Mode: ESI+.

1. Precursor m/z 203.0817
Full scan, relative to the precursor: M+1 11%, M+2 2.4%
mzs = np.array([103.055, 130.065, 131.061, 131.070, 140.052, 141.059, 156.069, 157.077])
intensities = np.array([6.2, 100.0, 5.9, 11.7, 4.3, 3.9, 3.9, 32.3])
annotation = ["C8H7+ (C3H4N2O2 lost)", "C9H8N+ (C2H3NO2 lost)", "C8H7N2+ (C3H4O2 lost)", "", "", "", "", "C10H9N2+ (CH2O2 lost)"]
ID: Likely formula C11H10N2O2 ([M+H]+, ion C11H11N2O2+). (p = 0.88). RT = 89 s Energy setting: 15.
Chance of each structure for C11H10N2O2 [M+H]+: 9% Imino-tryptophan, N=C(Cc1c[nH]c2ccccc12)C(=O)O; 3% 2-(1H-1,4-benzodiazepin-3-yl)acetic acid, O=C(O)CC1=CNc2ccccc2C=N1; 88% none of these

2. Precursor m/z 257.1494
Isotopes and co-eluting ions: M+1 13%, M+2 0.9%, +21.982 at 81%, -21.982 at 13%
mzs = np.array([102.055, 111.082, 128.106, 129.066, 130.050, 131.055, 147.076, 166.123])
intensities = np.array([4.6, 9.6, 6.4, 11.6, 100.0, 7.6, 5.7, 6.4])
annotation = ["C4H8NO2+ (C8H13NO2 lost)", "", "C7H14NO+ (C5H7NO3 lost)", "C5H9N2O2+ (C7H12O2 lost)", "C5H8NO3+ (C7H13NO lost)", "", "C5H11N2O3+ (C7H10O lost)", "C10H16NO+ (C2H5NO3 lost)"]
ID: Likely formula C12H20N2O4 ([M+H]+, ion C12H21N2O4+). Class: Carboxylic acids and derivatives. (p = 0.93). RT = 175 s Energy setting: 15.
Chance of each structure for C12H20N2O4 [M+H]+: 8% C=CCCCCC(=O)NC(CCC(N)=O)C(=O)O (in silico); 3% N(2)-[(2E)-3-methylhex-2-enoyl]-glutamine, CCCC(C)=CC(=O)NC(CCC(N)=O)C(=O)O; 89% none of these

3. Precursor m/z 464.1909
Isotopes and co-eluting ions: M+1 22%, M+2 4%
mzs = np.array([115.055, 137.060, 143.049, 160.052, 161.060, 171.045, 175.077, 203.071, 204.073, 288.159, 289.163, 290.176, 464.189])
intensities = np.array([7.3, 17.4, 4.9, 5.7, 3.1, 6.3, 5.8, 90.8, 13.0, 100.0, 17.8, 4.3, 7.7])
annotation = ["C9H7+", "C8H9O2+", "C10H7O+", "", "", "C11H7O2+", "C11H11O2+", "C12H11O3+", "", "C17H22NO3+ (C6H8O6 lost)", "", "C17H24NO3+ (C6H6O6 lost)", "C23H30NO9+ precursor"]
ID: Likely formula C23H29NO9 ([M+H]+, ion C23H30NO9+). Class: Organooxygen compounds. (p = 0.96). RT = 369 s Energy setting: 15.
Chance of each structure for C23H29NO9 [M+H]+: 21% COc1cc(C=CC=CC(=O)N2CCCCC2)ccc1OC1OC(C(=O)O)C(O)C(O)C1O (in silico); 3% COc1ccc(C=CC=CC(=O)N2CCCCC2)cc1OC1OC(C(=O)O)C(O)C(O)C1O (in silico); 76% none of these

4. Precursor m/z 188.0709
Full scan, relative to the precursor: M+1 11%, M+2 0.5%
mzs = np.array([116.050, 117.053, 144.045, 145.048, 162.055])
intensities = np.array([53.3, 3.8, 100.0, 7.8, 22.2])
annotation = ["C8H6N+ (C3H4O2 lost)", "", "C9H6NO+ (C2H4O lost)", "", "C9H8NO2+ (C2H2 lost)"]
ID: The ion is C11H10NO2+. Class: Indoles and derivatives. (p = 0.96). RT = 121 s Energy setting: 15.

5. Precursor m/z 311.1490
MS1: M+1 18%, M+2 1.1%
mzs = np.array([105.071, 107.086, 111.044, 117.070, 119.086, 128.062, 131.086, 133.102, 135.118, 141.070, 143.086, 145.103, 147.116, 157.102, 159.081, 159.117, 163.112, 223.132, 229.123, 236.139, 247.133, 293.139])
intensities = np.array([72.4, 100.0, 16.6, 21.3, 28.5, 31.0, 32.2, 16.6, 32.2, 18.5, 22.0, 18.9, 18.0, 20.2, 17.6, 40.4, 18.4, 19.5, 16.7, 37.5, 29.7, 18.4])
annotation = ["C8H9+", "C8H11+", "C6H7O2+", "C9H9+ (C7H14O6 lost)", "C9H11+ (C7H12O6 lost)", "", "C10H11+ (C6H12O6 lost)", "C10H13+ (C6H10O6 lost)", "C10H15+ (C6H8O6 lost)", "C11H9+ (C5H14O6 lost)", "C11H11+ (C5H12O6 lost)", "", "C11H15+ (C5H8O6 lost)", "C12H13+ (C4H10O6 lost)", "C11H11O+ (C5H12O5 lost)", "C12H15+ (C4H8O6 lost)", "C11H15O+ (C5H8O5 lost)", "C13H19O3+ (C3H4O3 lost)", "C15H17O2+ (CH6O4 lost)", "", "C15H19O3+ (CH2O2 + H2O lost)", "C16H21O5+ (H2O lost)"]
ID: Likely formula C16H22O6 ([M+H]+, ion C16H23O6+). (p = 0.89). RT = 256 s Energy setting: 15.

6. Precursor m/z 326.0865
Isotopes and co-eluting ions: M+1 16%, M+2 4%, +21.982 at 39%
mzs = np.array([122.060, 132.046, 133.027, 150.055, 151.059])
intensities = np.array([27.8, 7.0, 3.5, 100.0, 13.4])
annotation = ["C7H8NO+", "C8H6NO+ (C6H10O7 lost)", "", "C8H8NO2+ (C6H8O6 lost)", ""]
ID: Likely formula C14H15NO8 ([M+H]+, ion C14H16NO8+). Class: Organooxygen compounds. (p = 0.93). RT = 76 s Energy setting: 15.

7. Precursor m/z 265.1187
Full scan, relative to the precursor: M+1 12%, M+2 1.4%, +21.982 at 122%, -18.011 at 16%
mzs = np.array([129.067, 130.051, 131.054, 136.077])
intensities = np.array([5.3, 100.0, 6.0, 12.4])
annotation = ["C5H9N2O2+ (C8H8O2 lost)", "C5H8NO3+ (*C(CCC(N)=O)C(=O)O)", "", "C8H10NO+ (*NC(=O)Cc1ccccc1)"]
ID: Phenylacetylglutamine, NC(=O)CCC(NC(=O)Cc1ccccc1)C(=O)O; C13H16N2O4, [M+H]+. No standard was run. Class: Carboxylic acids and derivatives. (p = 0.94). RT = 138 s Energy setting: 15.
Chance of each structure for C13H16N2O4 [M+H]+: 94% Phenylacetylglutamine, NC(=O)CCC(NC(=O)Cc1ccccc1)C(=O)O; 6% none of these

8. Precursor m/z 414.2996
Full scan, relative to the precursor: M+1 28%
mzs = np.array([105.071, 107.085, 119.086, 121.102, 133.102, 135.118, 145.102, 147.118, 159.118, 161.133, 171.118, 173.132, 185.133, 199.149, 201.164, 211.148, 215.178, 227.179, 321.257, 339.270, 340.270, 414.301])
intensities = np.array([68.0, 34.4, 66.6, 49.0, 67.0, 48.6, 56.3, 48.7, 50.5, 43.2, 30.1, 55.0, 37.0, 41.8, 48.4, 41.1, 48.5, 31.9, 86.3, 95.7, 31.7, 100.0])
annotation = ["C8H9+", "C8H11+", "C9H11+", "C9H13+", "C10H13+", "C10H15+", "C11H13+", "C11H15+", "C12H15+", "C12H17+", "C13H15+", "C13H17+", "C14H17+", "C15H19+", "C15H21+", "C16H19+", "C16H23+ (C10H17NO3 lost)", "C17H23+ (C9H17NO3 lost)", "C24H33+ (C2H7NO3 lost)", "C24H35O+ (C2H5NO2 lost)", "", "C26H40NO3+ precursor"]
ID: The ion is C26H40NO3+. Class: Steroids and steroid derivatives. (p = 1.00). RT = 421 s Energy setting: 15.

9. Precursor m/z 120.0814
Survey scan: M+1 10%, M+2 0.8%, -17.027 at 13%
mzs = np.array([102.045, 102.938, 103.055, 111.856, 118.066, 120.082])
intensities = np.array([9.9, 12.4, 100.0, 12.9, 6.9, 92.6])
annotation = ["", "", "C8H7+ (NH3 lost)", "", "", "C8H10N+ precursor"]
ID: The ion is C8H10N+. (p = 0.96). RT = 104 s Energy setting: 15.

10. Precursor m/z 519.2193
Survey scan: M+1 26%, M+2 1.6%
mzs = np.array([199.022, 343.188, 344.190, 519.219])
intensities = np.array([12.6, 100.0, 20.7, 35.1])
annotation = ["C6H8NaO6+", "C19H28NaO4+ (C6H8O6 lost)", "", "C25H36NaO10+ precursor"]
ID: Likely formula C25H36O10 ([M+Na]+, ion C25H36NaO10+). (p = 0.93). RT = 353 s Energy setting: 15.

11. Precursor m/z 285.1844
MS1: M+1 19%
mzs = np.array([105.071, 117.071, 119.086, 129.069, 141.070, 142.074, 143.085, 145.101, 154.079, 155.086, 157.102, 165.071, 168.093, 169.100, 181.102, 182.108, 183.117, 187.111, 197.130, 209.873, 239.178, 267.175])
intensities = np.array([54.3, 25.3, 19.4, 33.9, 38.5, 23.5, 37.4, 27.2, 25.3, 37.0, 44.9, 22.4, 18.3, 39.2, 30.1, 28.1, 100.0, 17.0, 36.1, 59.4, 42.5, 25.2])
annotation = ["C8H9+ (C11H16O2 lost)", "C9H9+ (C10H16O2 lost)", "C9H11+ (C10H14O2 lost)", "C10H9+ (C9H16O2 lost)", "C11H9+ (C8H16O2 lost)", "", "C11H11+ (C8H14O2 lost)", "C11H13+ (C8H12O2 lost)", "", "C12H11+ (C7H14O2 lost)", "C12H13+ (C7H12O2 lost)", "", "", "C13H13+ (C6H12O2 lost)", "C14H13+ (C5H12O2 lost)", "", "C14H15+ (C5H10O2 lost)", "C13H15O+ (C6H10O lost)", "", "", "C18H23+ (CH2O2 lost)", "C19H23O+ (H2O lost)"]
ID: The ion is C19H25O2+. (p = 0.99). RT = 280 s Energy setting: 15.

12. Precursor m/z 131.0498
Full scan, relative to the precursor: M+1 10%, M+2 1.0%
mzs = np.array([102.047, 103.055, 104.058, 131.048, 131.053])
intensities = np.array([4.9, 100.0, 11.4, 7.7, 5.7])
annotation = ["", "C8H7+ (CO lost)", "", "C9H7O+ precursor", ""]
ID: The ion is C9H7O+. (p = 0.99). RT = 227 s Energy setting: 15.
Chance of each structure for C9H8O2 [M+H-H2O]+: 20% Cinnamic acid, O=C(O)C=Cc1ccccc1; 80% none of these

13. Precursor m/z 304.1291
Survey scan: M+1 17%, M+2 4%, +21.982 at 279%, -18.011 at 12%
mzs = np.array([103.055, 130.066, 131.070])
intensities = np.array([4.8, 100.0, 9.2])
annotation = ["C8H7+", "C9H8N+ (C6H10N2O4 lost)", ""]
ID: Likely formula C15H17N3O4 ([M+H]+, ion C15H18N3O4+). Class: Carboxylic acids and derivatives. (p = 0.99). RT = 147 s Energy setting: 15.
Chance of each structure for C15H17N3O4 [M+H]+: 21% indol-3-ylacetylglutamine, NC(=O)CCC(NC(=O)Cc1c[nH]c2ccccc12)C(=O)O; 3% NC(=O)C(CCC(=O)O)NC(=O)Cc1c[nH]c2ccccc12 (in silico); 76% none of these

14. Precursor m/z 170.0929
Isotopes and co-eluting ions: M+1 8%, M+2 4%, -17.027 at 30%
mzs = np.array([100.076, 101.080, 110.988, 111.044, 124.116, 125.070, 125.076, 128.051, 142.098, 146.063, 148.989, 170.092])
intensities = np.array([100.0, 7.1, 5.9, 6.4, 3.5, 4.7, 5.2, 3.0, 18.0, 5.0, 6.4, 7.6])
annotation = ["C5H10NO+ (C2H2N2O lost)", "", "", "C6H7O2+ (CH5N3 lost)", "", "C6H9N2O+ (CH3NO lost)", "", "", "C6H12N3O+ (CO lost)", "", "", "C7H12N3O2+ precursor"]
ID: Likely formula C7H11N3O2 ([M+H]+, ion C7H12N3O2+). (p = 0.92). RT = 75 s Energy setting: 15.
Chance of each structure for C7H11N3O2 [M+H]+: 46% COC1CC2C(=O)N=C(N)N2C1; 54% none of these

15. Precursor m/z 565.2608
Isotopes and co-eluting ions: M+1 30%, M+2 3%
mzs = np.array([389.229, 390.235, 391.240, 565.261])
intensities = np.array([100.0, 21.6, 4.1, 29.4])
annotation = ["C21H34NaO5+ (C6H8O6 lost)", "", "", "C27H42NaO11+ precursor"]
ID: Likely formula C27H42O11 ([M+Na]+, ion C27H42NaO11+). Class: Steroids and steroid derivatives. (p = 0.95). RT = 346 s Energy setting: 15.
Chance of each structure for C27H42O11 [M+Na]+: 21% Cortolone-3-glucuronide, CC12CC(OC3OC(C(=O)O)C(O)C(O)C3O)CCC1CCC1C2C(=O)CC2(C)C1CCC2(O)C(O)CO; 11% CC12CCC(O)CC1CCC1C2C(O)CC2(C)C1CCC2(O)C(=O)COC1OC(C(=O)O)C(O)C(O)C1O; 8% CC12CCC(OC3OC(C(=O)O)C(O)C(O)C3O)CC1CCC1C2C(O)CC2(C)C1CCC2(O)C(=O)CO; 5% CC12CC(=O)C(OC3OC(C(=O)O)C(O)C(O)C3O)CC1CCC1C2C(O)CC2(C)C1CCC2(O)CCO; 55% none of these

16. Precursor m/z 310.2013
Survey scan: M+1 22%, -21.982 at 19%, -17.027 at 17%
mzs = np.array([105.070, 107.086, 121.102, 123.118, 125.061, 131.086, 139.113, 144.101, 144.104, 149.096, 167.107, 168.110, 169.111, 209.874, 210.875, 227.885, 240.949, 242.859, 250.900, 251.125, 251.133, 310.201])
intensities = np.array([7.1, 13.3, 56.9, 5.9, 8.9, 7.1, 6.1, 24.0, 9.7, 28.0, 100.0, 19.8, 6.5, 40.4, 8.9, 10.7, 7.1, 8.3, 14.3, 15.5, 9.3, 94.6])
annotation = ["C8H9+", "C8H11+", "C9H13+ (C8H15NO4 lost)", "C9H15+ (C8H13NO4 lost)", "C7H9O2+ (C10H19NO2 lost)", "C10H11+ (C7H17NO4 lost)", "", "C7H14NO2+ (C10H14O2 lost)", "", "C10H13O+ (C7H15NO3 lost)", "C10H15O2+ (C7H13NO2 lost)", "", "", "", "", "", "", "", "", "", "", "C17H28NO4+ precursor"]
ID: The ion is C17H28NO4+. (p = 0.99). RT = 357 s Energy setting: 15.

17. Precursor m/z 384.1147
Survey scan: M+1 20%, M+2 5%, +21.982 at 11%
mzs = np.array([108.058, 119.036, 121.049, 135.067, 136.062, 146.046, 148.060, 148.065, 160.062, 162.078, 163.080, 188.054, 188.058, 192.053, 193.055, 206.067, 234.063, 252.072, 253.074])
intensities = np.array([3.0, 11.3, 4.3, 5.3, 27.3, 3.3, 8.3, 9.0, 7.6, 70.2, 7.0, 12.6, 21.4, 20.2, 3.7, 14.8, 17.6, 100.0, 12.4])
annotation = ["", "C5H3N4+", "C4H9O4+", "", "", "", "C5H10NO4+", "", "", "C7H8N5+", "", "", "", "", "", "", "", "", ""]
ID: Tentative: S-N6-succinyladenosine (C14H17N5O8, [M+H]+), c12ncn(C3OC(CO)C(O)C3O)c1ncnc2NC(CC(=O)O)C(=O)O, or a close isomer. Belongs to Nucleosides, nucleotides, and analogues / Purine nucleosides. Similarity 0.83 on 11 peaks. RT = 101 s Energy setting: 15.

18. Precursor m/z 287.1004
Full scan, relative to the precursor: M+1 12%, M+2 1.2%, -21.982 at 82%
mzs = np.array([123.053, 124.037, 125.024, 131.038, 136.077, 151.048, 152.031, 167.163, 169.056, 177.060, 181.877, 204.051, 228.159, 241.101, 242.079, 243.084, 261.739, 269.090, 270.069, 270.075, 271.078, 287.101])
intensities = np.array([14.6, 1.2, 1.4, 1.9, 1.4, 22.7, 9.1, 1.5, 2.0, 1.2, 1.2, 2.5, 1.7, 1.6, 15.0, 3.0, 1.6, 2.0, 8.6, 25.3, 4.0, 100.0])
annotation = ["C4H8N2NaO+ (C9H8O3 lost)", "C4H7NNaO2+ (C9H9NO2 lost)", "C6H5O3+ (C7H11N2NaO lost)", "", "C8H10NO+ (C5H6NNaO3 lost)", "C5H8N2NaO2+ (C8H8O2 lost)", "C5H7NNaO3+ (C8H9NO lost)", "", "", "", "", "", "", "", "C12H13NNaO3+ (CH3NO lost)", "", "", "C13H14N2NaO3+ (H2O lost)", "", "C13H13NNaO4+ (NH3 lost)", "", "C13H16N2NaO4+ precursor"]
ID: Phenylacetylglutamine, NC(=O)CCC(NC(=O)Cc1ccccc1)C(=O)O or a close isomer (C13H16N2O4, [M+Na]+). Class: Carboxylic acids and derivatives. (p = 0.97). RT = 138 s Energy setting: 15.
Chance of each structure for C13H16N2O4 [M+Na]+: 43% Phenylacetylglutamine, NC(=O)CCC(NC(=O)Cc1ccccc1)C(=O)O; 57% none of these

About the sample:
Acquired on: Waters SYNAPT G2-S
